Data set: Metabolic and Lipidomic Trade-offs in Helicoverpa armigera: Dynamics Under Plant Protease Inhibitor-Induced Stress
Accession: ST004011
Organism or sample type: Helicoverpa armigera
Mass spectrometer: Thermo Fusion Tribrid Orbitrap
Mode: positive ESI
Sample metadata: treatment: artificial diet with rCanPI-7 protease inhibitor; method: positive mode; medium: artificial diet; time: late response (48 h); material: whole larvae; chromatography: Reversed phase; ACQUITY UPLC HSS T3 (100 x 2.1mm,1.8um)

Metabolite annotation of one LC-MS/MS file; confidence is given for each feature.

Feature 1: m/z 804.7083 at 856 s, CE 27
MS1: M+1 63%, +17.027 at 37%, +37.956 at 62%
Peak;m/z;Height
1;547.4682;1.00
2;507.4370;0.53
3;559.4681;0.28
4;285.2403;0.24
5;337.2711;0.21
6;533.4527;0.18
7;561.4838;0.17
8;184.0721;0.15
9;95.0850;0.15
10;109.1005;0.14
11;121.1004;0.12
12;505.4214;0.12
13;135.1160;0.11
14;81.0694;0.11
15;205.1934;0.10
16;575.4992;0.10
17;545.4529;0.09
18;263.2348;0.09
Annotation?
Level 3: TG 47:3 | C50H90O6 | [M+NH4]+. Only the total of carbons and double bonds is known.
Peaks:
- 81.0694: C6H9+
- 95.0850: C7H11+
- 109.1005: C8H13+
- 121.1004: C9H13+
- 135.1160: C10H15+
- 205.1934: C15H25+
- 263.2348: C18H31O+
- 285.2403: C17H33O3+
- 337.2711: C21H37O3+
- 505.4214: C32H57O4+
- 507.4370: C32H59O4+
- 533.4527: C34H61O4+
- 545.4529: C35H61O4+
- 547.4682: C35H63O4+
- 559.4681: C36H63O4+
- 561.4838: C36H65O4+
- 575.4992: C37H67O4+

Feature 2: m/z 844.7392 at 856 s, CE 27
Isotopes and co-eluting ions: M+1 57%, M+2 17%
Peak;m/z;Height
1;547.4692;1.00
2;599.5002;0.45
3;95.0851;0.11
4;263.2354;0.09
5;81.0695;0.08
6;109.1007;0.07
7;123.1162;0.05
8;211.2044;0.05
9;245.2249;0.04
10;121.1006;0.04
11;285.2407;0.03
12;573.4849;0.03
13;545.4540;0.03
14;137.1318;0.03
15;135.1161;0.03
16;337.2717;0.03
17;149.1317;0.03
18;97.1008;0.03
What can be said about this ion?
[M+NH4]+ of TG 50:4, C53H94O6 (rule-based lipid annotation). Sum composition; the individual chains are not resolved.
Peaks:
- 81.0695: C6H9+
- 95.0851: C7H11+
- 109.1007: C8H13+
- 123.1162: C9H15+
- 211.2044: C14H27O+
- 263.2354: C18H31O+
- 547.4692: C35H63O4+
- 599.5002: C39H67O4+

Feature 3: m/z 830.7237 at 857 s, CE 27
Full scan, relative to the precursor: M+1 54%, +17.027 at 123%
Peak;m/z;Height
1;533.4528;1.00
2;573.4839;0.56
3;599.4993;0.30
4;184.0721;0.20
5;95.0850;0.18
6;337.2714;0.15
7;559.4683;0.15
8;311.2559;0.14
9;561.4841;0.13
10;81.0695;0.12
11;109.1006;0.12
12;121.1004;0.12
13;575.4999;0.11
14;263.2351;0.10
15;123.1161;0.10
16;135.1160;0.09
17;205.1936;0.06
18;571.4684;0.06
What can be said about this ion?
triacylglycerol; TG 49:4; C52H92O6; [M+NH4]+.
Peaks:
- 81.0695: C6H9+
- 95.0850: C7H11+
- 109.1006: C8H13+
- 121.1004: C9H13+
- 123.1161: C9H15+
- 135.1160: C10H15+
- 205.1936: C15H25+
- 263.2351: C18H31O+
- 311.2559: C19H35O3+
- 337.2714: C21H37O3+
- 533.4528: C34H61O4+
- 559.4683: C36H63O4+
- 561.4841: C36H65O4+
- 571.4684: C37H63O4+
- 573.4839: C37H65O4+
- 575.4999: C37H67O4+
- 599.4993: C39H67O4+

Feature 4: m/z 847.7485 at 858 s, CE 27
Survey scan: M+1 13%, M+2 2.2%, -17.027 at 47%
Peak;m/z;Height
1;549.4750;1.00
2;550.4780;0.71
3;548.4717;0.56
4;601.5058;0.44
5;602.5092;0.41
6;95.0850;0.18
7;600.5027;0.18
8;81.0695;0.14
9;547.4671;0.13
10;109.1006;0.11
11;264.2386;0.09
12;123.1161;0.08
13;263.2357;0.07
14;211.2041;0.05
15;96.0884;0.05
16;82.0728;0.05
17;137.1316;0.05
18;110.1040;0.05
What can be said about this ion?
Ion formula C52H99N2O6+; adduct and structure open. This ion alone may not settle the call.
Peaks:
- 81.0695: C6H9+
- 95.0850: C7H11+
- 109.1006: C8H13+
- 123.1161: C9H15+
- 137.1316: C10H17+
- 211.2041: C14H27O+
- 263.2357: C18H31O+
- 549.4750: C34H63NO4+•
- 550.4780: C34H64NO4+
- 601.5058: C38H67NO4+•
- 602.5092: C38H68NO4+

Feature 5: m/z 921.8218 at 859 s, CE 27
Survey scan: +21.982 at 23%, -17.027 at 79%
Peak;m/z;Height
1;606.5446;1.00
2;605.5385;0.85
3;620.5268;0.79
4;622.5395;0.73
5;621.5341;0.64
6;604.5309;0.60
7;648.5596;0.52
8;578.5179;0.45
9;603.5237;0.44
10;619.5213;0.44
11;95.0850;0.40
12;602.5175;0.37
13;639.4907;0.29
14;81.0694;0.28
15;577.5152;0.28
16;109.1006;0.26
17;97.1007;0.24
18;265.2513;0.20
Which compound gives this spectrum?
Ion formula C56H109N2O7+; adduct and structure open. This ion alone may not settle the call.
Peaks:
- 81.0694: C6H9+
- 95.0850: C7H11+
- 97.1007: C7H13+
- 109.1006: C8H13+
- 265.2513: C18H33O+
- 603.5237: C34H71N2O6+
- 606.5446: C38H72NO4+
- 619.5213: C34H71N2O7+
- 621.5341: C34H73N2O7+
- 622.5395: C38H72NO5+
- 639.4907: C36H67N2O7+

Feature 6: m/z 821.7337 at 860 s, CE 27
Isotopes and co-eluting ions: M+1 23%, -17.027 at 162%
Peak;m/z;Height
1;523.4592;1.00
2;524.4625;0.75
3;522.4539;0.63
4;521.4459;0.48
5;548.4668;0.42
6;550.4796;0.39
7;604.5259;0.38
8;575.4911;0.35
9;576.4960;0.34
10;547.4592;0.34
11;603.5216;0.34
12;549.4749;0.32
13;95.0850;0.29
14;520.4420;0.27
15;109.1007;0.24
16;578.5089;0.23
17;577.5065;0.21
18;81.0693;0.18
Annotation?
Ion formula C50H97N2O6+; adduct and structure open. This ion alone may not settle the call.
Peaks:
- 81.0693: C6H9+
- 95.0850: C7H11+
- 109.1007: C8H13+
- 524.4625: C32H62NO4+
- 547.4592: C34H61NO4+•
- 548.4668: C34H62NO4+
- 549.4749: C34H63NO4+•
- 550.4796: C34H64NO4+
- 575.4911: C36H65NO4+•
- 576.4960: C36H66NO4+
- 577.5065: C36H67NO4+•
- 578.5089: C36H68NO4+
- 603.5216: C38H69NO4+•
- 604.5259: C38H70NO4+

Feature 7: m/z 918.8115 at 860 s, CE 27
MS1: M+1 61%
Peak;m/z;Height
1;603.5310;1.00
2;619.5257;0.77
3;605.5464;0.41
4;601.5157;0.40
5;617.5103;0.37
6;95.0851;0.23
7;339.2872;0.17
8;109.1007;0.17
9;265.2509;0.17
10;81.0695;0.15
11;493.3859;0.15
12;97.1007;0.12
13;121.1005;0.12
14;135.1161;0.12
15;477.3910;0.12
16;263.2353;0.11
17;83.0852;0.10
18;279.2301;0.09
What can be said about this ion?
Ion C57H108NO7+, likely [M+NH4]+ of C57H104O7; structure open. Likely class: Glycerolipids.
Peaks:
- 81.0695: C6H9+
- 83.0852: C6H11+
- 95.0851: C7H11+
- 97.1007: C7H13+
- 109.1007: C8H13+
- 121.1005: C9H13+
- 135.1161: C10H15+
- 263.2353: C18H31O+
- 265.2509: C18H33O+
- 279.2301: C18H31O2+
- 339.2872: C21H39O3+
- 477.3910: C30H53O4+
- 493.3859: C30H53O5+
- 601.5157: C39H69O4+
- 603.5310: C39H71O4+
- 605.5464: C39H73O4+
- 617.5103: C39H69O5+
- 619.5257: C39H71O5+

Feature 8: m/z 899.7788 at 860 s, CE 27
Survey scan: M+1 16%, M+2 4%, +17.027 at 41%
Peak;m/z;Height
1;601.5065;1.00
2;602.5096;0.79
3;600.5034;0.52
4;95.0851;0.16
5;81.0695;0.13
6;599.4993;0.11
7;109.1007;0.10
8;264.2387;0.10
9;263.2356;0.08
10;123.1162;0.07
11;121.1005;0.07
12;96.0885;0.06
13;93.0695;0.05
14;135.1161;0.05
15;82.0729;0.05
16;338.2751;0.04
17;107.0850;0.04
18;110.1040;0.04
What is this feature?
Ion formula C56H103N2O6+; adduct and structure open. This ion alone may not settle the call.
Peaks:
- 81.0695: C6H9+
- 93.0695: C7H9+
- 95.0851: C7H11+
- 107.0850: C8H11+
- 109.1007: C8H13+
- 121.1005: C9H13+
- 123.1162: C9H15+
- 135.1161: C10H15+
- 263.2356: C18H31O+
- 601.5065: C38H67NO4+•
- 602.5096: C38H68NO4+

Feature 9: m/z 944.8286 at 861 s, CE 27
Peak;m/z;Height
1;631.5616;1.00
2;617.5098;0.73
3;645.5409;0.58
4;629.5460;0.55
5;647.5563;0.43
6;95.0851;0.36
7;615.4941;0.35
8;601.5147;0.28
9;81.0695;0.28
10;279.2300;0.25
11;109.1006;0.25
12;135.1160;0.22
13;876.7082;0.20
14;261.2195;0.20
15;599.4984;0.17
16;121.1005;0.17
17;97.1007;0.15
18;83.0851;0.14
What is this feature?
Ion formula probably C59H110NO7+.
Peaks:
- 81.0695: C6H9+
- 83.0851: C6H11+
- 95.0851: C7H11+
- 97.1007: C7H13+
- 109.1006: C8H13+
- 121.1005: C9H13+
- 135.1160: C10H15+
- 261.2195: C18H29O+
- 279.2300: C18H31O2+
- 599.4984: C39H67O4+
- 601.5147: C39H69O4+
- 615.4941: C39H67O5+
- 617.5098: C39H69O5+
- 629.5460: C41H73O4+
- 631.5616: C41H75O4+
- 645.5409: C41H73O5+
- 647.5563: C41H75O5+

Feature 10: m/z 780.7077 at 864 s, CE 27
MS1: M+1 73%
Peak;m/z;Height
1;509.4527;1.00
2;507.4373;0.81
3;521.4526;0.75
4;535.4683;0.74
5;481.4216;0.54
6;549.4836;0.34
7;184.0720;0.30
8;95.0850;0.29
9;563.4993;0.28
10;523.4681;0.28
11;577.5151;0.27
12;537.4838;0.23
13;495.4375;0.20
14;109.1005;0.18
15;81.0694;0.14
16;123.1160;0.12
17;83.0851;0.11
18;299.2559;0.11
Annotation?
Lipid: TG 45:1 (C48H90O6, [M+NH4]+).
Peaks:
- 81.0694: C6H9+
- 83.0851: C6H11+
- 95.0850: C7H11+
- 109.1005: C8H13+
- 123.1160: C9H15+
- 299.2559: C18H35O3+
- 481.4216: C30H57O4+
- 495.4375: C31H59O4+
- 507.4373: C32H59O4+
- 509.4527: C32H61O4+
- 521.4526: C33H61O4+
- 523.4681: C33H63O4+
- 535.4683: C34H63O4+
- 537.4838: C34H65O4+
- 549.4836: C35H65O4+
- 563.4993: C36H67O4+
- 577.5151: C37H69O4+

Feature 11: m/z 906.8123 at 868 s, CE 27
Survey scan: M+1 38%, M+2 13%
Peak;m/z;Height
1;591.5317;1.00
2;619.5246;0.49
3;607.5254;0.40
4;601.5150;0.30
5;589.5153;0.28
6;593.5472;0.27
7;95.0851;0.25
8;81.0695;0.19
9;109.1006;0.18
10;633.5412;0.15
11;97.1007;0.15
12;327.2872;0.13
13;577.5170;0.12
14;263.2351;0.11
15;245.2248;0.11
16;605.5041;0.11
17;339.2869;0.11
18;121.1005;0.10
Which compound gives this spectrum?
Ion formula C56H108NO7+; adduct and structure open. Likely class: Glycerolipids.
Peaks:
- 81.0695: C6H9+
- 95.0851: C7H11+
- 97.1007: C7H13+
- 109.1006: C8H13+
- 121.1005: C9H13+
- 245.2248: C18H29+
- 263.2351: C18H31O+
- 327.2872: C20H39O3+
- 339.2869: C21H39O3+
- 577.5170: C37H69O4+
- 589.5153: C38H69O4+
- 591.5317: C38H71O4+
- 593.5472: C38H73O4+
- 607.5254: C38H71O5+
- 619.5246: C39H71O5+
- 633.5412: C40H73O5+

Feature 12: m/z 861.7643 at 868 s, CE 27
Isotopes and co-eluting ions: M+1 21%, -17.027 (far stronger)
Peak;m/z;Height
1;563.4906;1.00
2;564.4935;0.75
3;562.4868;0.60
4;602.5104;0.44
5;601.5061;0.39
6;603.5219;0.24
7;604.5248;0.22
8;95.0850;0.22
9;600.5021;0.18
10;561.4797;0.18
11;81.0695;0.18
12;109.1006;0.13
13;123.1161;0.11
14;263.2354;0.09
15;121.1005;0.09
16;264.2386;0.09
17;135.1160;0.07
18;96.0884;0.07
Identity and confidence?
Ion formula C53H101N2O6+; adduct and structure open. This ion alone may not settle the call.
Peaks:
- 81.0695: C6H9+
- 95.0850: C7H11+
- 109.1006: C8H13+
- 121.1005: C9H13+
- 123.1161: C9H15+
- 135.1160: C10H15+
- 263.2354: C18H31O+
- 561.4797: C31H65N2O6+
- 563.4906: C35H65NO4+•
- 564.4935: C35H66NO4+
- 601.5061: C38H67NO4+•
- 602.5104: C38H68NO4+
- 603.5219: C38H69NO4+•
- 604.5248: C38H70NO4+

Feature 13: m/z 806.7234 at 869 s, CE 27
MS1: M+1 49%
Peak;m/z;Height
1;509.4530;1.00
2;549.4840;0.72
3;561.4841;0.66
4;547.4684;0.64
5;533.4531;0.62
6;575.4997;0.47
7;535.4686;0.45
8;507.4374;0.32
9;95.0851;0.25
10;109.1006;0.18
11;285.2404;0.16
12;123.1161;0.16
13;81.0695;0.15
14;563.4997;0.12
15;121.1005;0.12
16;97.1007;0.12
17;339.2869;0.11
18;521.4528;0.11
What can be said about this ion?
triacylglycerol; TG 47:2; C50H92O6; [M+NH4]+. Only the total of carbons and double bonds is known.
Peaks:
- 81.0695: C6H9+
- 95.0851: C7H11+
- 97.1007: C7H13+
- 109.1006: C8H13+
- 121.1005: C9H13+
- 123.1161: C9H15+
- 285.2404: C17H33O3+
- 339.2869: C21H39O3+
- 507.4374: C32H59O4+
- 509.4530: C32H61O4+
- 521.4528: C33H61O4+
- 533.4531: C34H61O4+
- 535.4686: C34H63O4+
- 547.4684: C35H63O4+
- 549.4840: C35H65O4+
- 561.4841: C36H65O4+
- 563.4997: C36H67O4+
- 575.4997: C37H67O4+

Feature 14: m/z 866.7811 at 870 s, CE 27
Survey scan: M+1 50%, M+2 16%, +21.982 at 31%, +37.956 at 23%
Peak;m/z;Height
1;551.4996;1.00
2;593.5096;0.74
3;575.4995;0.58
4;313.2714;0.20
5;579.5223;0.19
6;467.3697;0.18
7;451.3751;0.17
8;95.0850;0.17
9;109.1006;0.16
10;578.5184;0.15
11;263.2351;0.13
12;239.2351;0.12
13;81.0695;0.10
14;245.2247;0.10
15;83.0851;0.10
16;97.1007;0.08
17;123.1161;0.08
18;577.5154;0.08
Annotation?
Ion formula C53H104NO7+; adduct and structure open. Likely class: Glycerolipids.
Peaks:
- 81.0695: C6H9+
- 83.0851: C6H11+
- 95.0850: C7H11+
- 97.1007: C7H13+
- 109.1006: C8H13+
- 123.1161: C9H15+
- 239.2351: C16H31O+
- 245.2247: C18H29+
- 263.2351: C18H31O+
- 313.2714: C19H37O3+
- 451.3751: C28H51O4+
- 467.3697: C28H51O5+
- 551.4996: C35H67O4+
- 577.5154: C37H69O4+
- 593.5096: C37H69O5+

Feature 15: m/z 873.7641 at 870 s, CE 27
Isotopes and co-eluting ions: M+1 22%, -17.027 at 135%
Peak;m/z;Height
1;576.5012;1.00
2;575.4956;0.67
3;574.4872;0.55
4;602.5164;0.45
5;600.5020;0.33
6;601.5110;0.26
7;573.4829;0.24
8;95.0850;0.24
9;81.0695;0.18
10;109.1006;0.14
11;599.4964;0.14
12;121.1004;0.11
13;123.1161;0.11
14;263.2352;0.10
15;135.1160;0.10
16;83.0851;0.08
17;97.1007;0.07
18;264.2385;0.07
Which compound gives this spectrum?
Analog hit: TG 50:4 | [M+NH4]+ | delta +29.0265 | +CH3N. That gives C54H97NO6 ([M+NH4]+). Treat the relationship as a lead only.
Peaks:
- 95.0850: C7H11+
- 97.1007: C7H13+
- 109.1006: C8H13+
- 121.1004: C9H13+
- 123.1161: C9H15+
- 135.1160: C10H15+
- 263.2352: C18H31O+

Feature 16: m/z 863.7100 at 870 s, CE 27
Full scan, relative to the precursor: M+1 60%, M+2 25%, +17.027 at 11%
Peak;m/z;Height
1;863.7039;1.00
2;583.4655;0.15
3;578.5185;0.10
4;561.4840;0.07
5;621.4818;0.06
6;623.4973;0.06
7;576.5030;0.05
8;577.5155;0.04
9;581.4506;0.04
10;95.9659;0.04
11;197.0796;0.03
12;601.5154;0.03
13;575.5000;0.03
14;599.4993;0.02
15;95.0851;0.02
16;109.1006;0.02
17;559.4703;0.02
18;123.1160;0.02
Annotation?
Ion C54H96NaO6+, likely [M+Na]+ of C54H96O6; structure open. Likely class: Glycerolipids.
Peaks:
- 95.0851: C7H11+
- 109.1006: C8H13+
- 123.1160: C9H15+
- 197.0796: C10H13O4+
- 559.4703: C36H63O4+
- 621.4818: C39H66NaO4+
- 863.7039: C54H96NaO6+ (precursor)

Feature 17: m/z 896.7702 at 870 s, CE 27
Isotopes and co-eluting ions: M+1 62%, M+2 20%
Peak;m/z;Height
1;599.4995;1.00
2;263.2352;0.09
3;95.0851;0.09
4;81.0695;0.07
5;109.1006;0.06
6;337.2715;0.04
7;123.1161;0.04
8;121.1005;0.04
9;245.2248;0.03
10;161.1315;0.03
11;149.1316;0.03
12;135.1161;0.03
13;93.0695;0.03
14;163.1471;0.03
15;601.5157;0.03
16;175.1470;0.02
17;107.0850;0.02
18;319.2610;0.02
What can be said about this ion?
triacylglycerol; TG 54:6; C57H98O6; [M+NH4]+. Only the total of carbons and double bonds is known.
Peaks:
- 81.0695: C6H9+
- 95.0851: C7H11+
- 109.1006: C8H13+
- 121.1005: C9H13+
- 123.1161: C9H15+
- 263.2352: C18H31O+
- 337.2715: C21H37O3+
- 599.4995: C39H67O4+

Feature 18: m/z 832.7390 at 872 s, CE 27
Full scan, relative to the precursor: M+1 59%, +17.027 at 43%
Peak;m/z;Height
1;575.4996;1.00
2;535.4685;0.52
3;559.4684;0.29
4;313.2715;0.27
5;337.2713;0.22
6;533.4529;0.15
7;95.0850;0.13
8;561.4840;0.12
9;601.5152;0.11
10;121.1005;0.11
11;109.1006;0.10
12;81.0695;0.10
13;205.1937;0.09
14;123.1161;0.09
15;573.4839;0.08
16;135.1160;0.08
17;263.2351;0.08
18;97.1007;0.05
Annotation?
Level 3: TG 49:3 | C52H94O6 | [M+NH4]+.
Peaks:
- 81.0695: C6H9+
- 95.0850: C7H11+
- 97.1007: C7H13+
- 109.1006: C8H13+
- 121.1005: C9H13+
- 123.1161: C9H15+
- 135.1160: C10H15+
- 205.1937: C15H25+
- 263.2351: C18H31O+
- 313.2715: C19H37O3+
- 337.2713: C21H37O3+
- 533.4529: C34H61O4+
- 535.4685: C34H63O4+
- 559.4684: C36H63O4+
- 561.4840: C36H65O4+
- 573.4839: C37H65O4+
- 575.4996: C37H67O4+
- 601.5152: C39H69O4+

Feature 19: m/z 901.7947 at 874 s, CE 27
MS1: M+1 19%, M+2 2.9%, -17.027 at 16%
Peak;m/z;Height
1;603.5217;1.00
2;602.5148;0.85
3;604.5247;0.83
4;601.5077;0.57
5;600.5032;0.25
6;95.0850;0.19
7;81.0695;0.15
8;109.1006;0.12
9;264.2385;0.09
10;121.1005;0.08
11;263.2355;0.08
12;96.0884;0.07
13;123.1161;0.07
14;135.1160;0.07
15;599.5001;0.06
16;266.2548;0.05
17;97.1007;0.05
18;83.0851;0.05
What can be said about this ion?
Ion formula C56H105N2O6+; adduct and structure open. This ion alone may not settle the call.
Peaks:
- 81.0695: C6H9+
- 83.0851: C6H11+
- 95.0850: C7H11+
- 97.1007: C7H13+
- 109.1006: C8H13+
- 121.1005: C9H13+
- 123.1161: C9H15+
- 135.1160: C10H15+
- 263.2355: C18H31O+
- 599.5001: C39H67O4+
- 603.5217: C38H69NO4+•
- 604.5247: C38H70NO4+

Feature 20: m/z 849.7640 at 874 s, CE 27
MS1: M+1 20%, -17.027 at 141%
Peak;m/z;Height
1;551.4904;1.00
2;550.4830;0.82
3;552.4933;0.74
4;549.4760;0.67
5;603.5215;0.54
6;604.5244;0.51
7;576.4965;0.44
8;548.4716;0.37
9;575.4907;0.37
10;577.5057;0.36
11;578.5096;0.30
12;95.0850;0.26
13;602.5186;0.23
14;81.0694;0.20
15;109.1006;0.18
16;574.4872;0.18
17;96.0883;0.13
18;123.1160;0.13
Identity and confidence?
Ion formula C52H101N2O6+; adduct and structure open. This ion alone may not settle the call.
Peaks:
- 81.0694: C6H9+
- 95.0850: C7H11+
- 109.1006: C8H13+
- 123.1160: C9H15+
- 550.4830: C34H64NO4+
- 552.4933: C34H66NO4+
- 575.4907: C36H65NO4+•
- 576.4965: C36H66NO4+
- 577.5057: C36H67NO4+•
- 578.5096: C36H68NO4+
- 603.5215: C38H69NO4+•
- 604.5244: C38H70NO4+

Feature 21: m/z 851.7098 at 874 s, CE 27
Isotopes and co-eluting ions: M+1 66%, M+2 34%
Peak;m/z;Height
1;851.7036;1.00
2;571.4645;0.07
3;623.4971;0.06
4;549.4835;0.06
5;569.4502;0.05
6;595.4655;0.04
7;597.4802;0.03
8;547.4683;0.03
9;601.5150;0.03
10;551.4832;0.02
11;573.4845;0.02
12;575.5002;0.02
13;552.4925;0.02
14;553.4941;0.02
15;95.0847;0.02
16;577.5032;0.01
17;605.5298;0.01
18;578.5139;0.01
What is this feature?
Ion C53H96NaO6+, likely [M+Na]+ of C53H96O6; structure open. Likely class: Glycerolipids.
Peaks:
- 95.0847: C7H11+
- 571.4645: C35H64NaO4+
- 595.4655: C37H64NaO4+
- 597.4802: C37H66NaO4+
- 623.4971: C39H68NaO4+
- 851.7036: C53H96NaO6+ (precursor)

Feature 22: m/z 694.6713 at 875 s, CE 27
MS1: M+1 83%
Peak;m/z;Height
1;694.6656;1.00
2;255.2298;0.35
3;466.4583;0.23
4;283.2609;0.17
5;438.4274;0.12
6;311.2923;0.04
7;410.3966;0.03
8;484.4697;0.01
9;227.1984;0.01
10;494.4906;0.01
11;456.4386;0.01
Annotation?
Ion formula probably C44H88NO4+. Likely class: Fatty Acyls.
Peaks:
- 255.2298: C16H31O2+
- 283.2609: C18H35O2+
- 311.2923: C20H39O2+
- 410.3966: C26H52NO2+
- 438.4274: C28H56NO2+
- 466.4583: C30H60NO2+
- 694.6656: C44H88NO4+ (precursor)

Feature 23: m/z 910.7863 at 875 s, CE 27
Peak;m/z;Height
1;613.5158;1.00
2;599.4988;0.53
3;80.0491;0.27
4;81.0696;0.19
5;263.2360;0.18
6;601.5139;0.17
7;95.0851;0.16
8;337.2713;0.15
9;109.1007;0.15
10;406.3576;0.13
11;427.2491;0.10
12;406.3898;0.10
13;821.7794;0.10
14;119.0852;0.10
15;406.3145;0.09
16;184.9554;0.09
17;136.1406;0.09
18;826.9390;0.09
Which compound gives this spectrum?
Ion formula C58H104NO6+; adduct and structure open. Likely class: Glycerolipids.
Peaks:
- 81.0696: C6H9+
- 95.0851: C7H11+
- 109.1007: C8H13+
- 119.0852: C9H11+
- 263.2360: C18H31O+
- 337.2713: C21H37O3+
- 406.3145: C21H44NO6+
- 406.3576: C30H46+•
- 599.4988: C39H67O4+
- 601.5139: C39H69O4+
- 613.5158: C40H69O4+

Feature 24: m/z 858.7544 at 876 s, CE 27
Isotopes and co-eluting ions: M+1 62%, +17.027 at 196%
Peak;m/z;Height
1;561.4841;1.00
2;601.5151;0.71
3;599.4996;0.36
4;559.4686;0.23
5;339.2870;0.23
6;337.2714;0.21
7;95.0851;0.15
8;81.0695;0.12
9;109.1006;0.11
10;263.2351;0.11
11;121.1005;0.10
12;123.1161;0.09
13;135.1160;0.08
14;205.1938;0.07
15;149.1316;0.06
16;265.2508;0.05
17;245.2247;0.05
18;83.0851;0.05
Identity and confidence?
Level 3: TG 51:4 | C54H96O6 | [M+NH4]+. Only the total of carbons and double bonds is known.
Peaks:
- 81.0695: C6H9+
- 83.0851: C6H11+
- 95.0851: C7H11+
- 109.1006: C8H13+
- 121.1005: C9H13+
- 123.1161: C9H15+
- 135.1160: C10H15+
- 149.1316: C11H17+
- 205.1938: C15H25+
- 245.2247: C18H29+
- 263.2351: C18H31O+
- 265.2508: C18H33O+
- 337.2714: C21H37O3+
- 339.2870: C21H39O3+
- 559.4686: C36H63O4+
- 561.4841: C36H65O4+
- 599.4996: C39H67O4+
- 601.5151: C39H69O4+

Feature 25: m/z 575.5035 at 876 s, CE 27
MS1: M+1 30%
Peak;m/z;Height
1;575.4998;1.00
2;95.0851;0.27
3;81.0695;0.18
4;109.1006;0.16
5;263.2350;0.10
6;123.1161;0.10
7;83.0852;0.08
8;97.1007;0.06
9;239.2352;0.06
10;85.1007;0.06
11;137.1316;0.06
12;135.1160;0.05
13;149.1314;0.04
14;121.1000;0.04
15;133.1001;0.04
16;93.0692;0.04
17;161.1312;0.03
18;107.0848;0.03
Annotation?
Ion C37H67O4+, likely [M+H-H2O]+ of C37H68O5; structure open.
Peaks:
- 81.0695: C6H9+
- 83.0852: C6H11+
- 85.1007: C6H13+
- 93.0692: C7H9+
- 95.0851: C7H11+
- 97.1007: C7H13+
- 107.0848: C8H11+
- 109.1006: C8H13+
- 121.1000: C9H13+
- 123.1161: C9H15+
- 133.1001: C10H13+
- 135.1160: C10H15+
- 137.1316: C10H17+
- 149.1314: C11H17+
- 161.1312: C12H17+
- 239.2352: C16H31O+
- 263.2350: C18H31O+
- 575.4998: C37H67O4+ (precursor)

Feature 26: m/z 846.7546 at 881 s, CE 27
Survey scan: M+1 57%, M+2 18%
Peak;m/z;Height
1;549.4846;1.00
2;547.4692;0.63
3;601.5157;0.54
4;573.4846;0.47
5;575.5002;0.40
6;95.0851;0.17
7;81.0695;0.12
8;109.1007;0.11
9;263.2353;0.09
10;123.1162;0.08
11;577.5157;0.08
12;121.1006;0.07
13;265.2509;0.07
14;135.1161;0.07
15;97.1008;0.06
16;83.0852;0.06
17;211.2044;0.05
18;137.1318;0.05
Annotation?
triacylglycerol; TG 50:3; C53H96O6; [M+NH4]+. Sum composition; the individual chains are not resolved.
Peaks:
- 81.0695: C6H9+
- 83.0852: C6H11+
- 95.0851: C7H11+
- 97.1008: C7H13+
- 109.1007: C8H13+
- 121.1006: C9H13+
- 123.1162: C9H15+
- 135.1161: C10H15+
- 137.1318: C10H17+
- 211.2044: C14H27O+
- 263.2353: C18H31O+
- 265.2509: C18H33O+
- 547.4692: C35H63O4+
- 549.4846: C35H65O4+
- 573.4846: C37H65O4+
- 575.5002: C37H67O4+
- 577.5157: C37H69O4+
- 601.5157: C39H69O4+

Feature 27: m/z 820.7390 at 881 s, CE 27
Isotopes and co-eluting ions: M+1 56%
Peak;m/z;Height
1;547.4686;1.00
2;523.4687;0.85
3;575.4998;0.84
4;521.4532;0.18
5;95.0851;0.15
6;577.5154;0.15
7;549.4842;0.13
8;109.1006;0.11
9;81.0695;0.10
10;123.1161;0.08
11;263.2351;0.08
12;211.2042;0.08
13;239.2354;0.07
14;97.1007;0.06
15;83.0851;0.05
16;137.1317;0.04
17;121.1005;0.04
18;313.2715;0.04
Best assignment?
Level 3: TG 48:2 | C51H94O6 | [M+NH4]+.
Peaks:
- 81.0695: C6H9+
- 83.0851: C6H11+
- 95.0851: C7H11+
- 97.1007: C7H13+
- 109.1006: C8H13+
- 121.1005: C9H13+
- 123.1161: C9H15+
- 137.1317: C10H17+
- 211.2042: C14H27O+
- 239.2354: C16H31O+
- 263.2351: C18H31O+
- 313.2715: C19H37O3+
- 521.4532: C33H61O4+
- 523.4687: C33H63O4+
- 547.4686: C35H63O4+
- 549.4842: C35H65O4+
- 575.4998: C37H67O4+
- 577.5154: C37H69O4+

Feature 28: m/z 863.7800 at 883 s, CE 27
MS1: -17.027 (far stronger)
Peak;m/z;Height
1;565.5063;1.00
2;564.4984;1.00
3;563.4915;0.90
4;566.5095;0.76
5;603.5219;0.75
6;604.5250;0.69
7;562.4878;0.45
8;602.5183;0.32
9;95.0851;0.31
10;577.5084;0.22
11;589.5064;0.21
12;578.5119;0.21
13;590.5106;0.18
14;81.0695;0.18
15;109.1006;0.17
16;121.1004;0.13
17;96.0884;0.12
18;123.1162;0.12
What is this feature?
Ion formula C53H103N2O6+; adduct and structure open. This ion alone may not settle the call.
Peaks:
- 81.0695: C6H9+
- 95.0851: C7H11+
- 109.1006: C8H13+
- 121.1004: C9H13+
- 123.1162: C9H15+
- 564.4984: C35H66NO4+
- 566.5095: C35H68NO4+
- 577.5084: C32H69N2O6+
- 578.5119: C36H68NO4+
- 589.5064: C37H67NO4+•
- 590.5106: C37H68NO4+
- 603.5219: C38H69NO4+•
- 604.5250: C38H70NO4+

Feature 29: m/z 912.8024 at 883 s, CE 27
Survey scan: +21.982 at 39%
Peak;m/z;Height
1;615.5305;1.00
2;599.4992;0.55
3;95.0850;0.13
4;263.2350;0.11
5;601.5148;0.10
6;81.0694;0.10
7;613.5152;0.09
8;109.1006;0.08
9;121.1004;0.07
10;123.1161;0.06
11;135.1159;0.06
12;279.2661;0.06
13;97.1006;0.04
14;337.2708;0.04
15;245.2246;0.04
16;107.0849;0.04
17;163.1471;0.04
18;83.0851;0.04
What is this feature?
Lipid: TG 55:5 (C58H102O6, [M+NH4]+). Only the total of carbons and double bonds is known.
Peaks:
- 81.0694: C6H9+
- 95.0850: C7H11+
- 97.1006: C7H13+
- 109.1006: C8H13+
- 121.1004: C9H13+
- 123.1161: C9H15+
- 135.1159: C10H15+
- 245.2246: C18H29+
- 263.2350: C18H31O+
- 279.2661: C19H35O+
- 337.2708: C21H37O3+
- 599.4992: C39H67O4+
- 601.5148: C39H69O4+
- 613.5152: C40H69O4+
- 615.5305: C40H71O4+
